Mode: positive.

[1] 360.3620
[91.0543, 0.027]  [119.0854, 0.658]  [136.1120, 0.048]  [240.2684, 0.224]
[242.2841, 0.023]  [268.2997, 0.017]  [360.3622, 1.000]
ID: Composition C25H46N+; not identified further. (p = 1.00). Observed at 20.0 min.
Assigned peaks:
  91.0543 C7H7+
  119.0854 C9H11+
  136.1120 C9H14N+
  240.2684 C16H34N+
  360.3622 C25H46N+ precursor

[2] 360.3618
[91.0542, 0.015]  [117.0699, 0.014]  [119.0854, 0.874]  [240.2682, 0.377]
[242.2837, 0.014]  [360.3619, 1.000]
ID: Composition C25H46N+; not identified further. (p = 1.00). Observed at 19.0 min.
Assigned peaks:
  119.0854 C9H11+
  240.2682 C16H34N+
  360.3619 C25H46N+ precursor

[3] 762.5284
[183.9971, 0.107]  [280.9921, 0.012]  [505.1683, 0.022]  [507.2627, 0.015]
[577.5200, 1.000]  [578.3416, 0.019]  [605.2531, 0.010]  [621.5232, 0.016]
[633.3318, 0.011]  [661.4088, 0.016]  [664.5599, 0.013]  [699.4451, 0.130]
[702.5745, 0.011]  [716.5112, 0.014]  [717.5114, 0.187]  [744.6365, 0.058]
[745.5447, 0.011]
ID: Fragments are those of a phosphatidylserine. Mass fits PS 34:1, C40H76NO10P, as [M+H]+. Observed at 26.4 min.
Assigned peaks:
  577.5200 C37H69O4+

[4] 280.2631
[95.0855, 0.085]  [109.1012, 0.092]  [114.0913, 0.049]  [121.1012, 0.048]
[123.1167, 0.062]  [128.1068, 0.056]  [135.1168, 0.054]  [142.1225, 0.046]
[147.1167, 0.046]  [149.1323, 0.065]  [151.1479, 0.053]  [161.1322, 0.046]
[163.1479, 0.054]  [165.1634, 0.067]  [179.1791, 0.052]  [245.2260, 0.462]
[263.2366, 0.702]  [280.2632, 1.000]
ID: Composition C18H34NO+; not identified further. (p = 1.00). Observed at 19.9 min.
Assigned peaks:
  95.0855 C7H11+
  109.1012 C8H13+
  114.0913 C6H12NO+
  121.1012 C9H13+
  123.1167 C9H15+
  128.1068 C7H14NO+
  135.1168 C10H15+
  142.1225 C8H16NO+
  147.1167 C11H15+
  149.1323 C11H17+
  151.1479 C11H19+
  163.1479 C12H19+
  165.1634 C12H21+
  179.1791 C13H23+
  245.2260 C18H29+
  263.2366 C18H31O+
  280.2632 C18H34NO+ precursor

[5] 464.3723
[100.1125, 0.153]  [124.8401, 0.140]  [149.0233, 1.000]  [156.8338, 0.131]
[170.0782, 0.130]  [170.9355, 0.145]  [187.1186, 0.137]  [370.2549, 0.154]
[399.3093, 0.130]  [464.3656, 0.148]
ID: Composition C28H50NO4+; not identified further. (p = 0.98). Observed at 36.3 min.
Assigned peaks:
  149.0233 C8H5O3+
Candidates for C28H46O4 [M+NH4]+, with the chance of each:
  Didecyl phthalate, CCCCCCCCCCOC(=O)c1ccccc1C(=O)OCCCCCCCCCC: 29%
  something else: 71%

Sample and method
Sample origin: Mus musculus
Instrument: LTQ Orbitrap Velos Pro
Preparation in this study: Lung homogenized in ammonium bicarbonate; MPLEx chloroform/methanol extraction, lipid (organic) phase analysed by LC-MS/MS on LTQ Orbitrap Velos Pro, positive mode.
Sample metadata: method: lipidomics LC-MS/MS positive mode, LTQ Orbitrap Velos Pro; time: 1 days; material: lung
Study: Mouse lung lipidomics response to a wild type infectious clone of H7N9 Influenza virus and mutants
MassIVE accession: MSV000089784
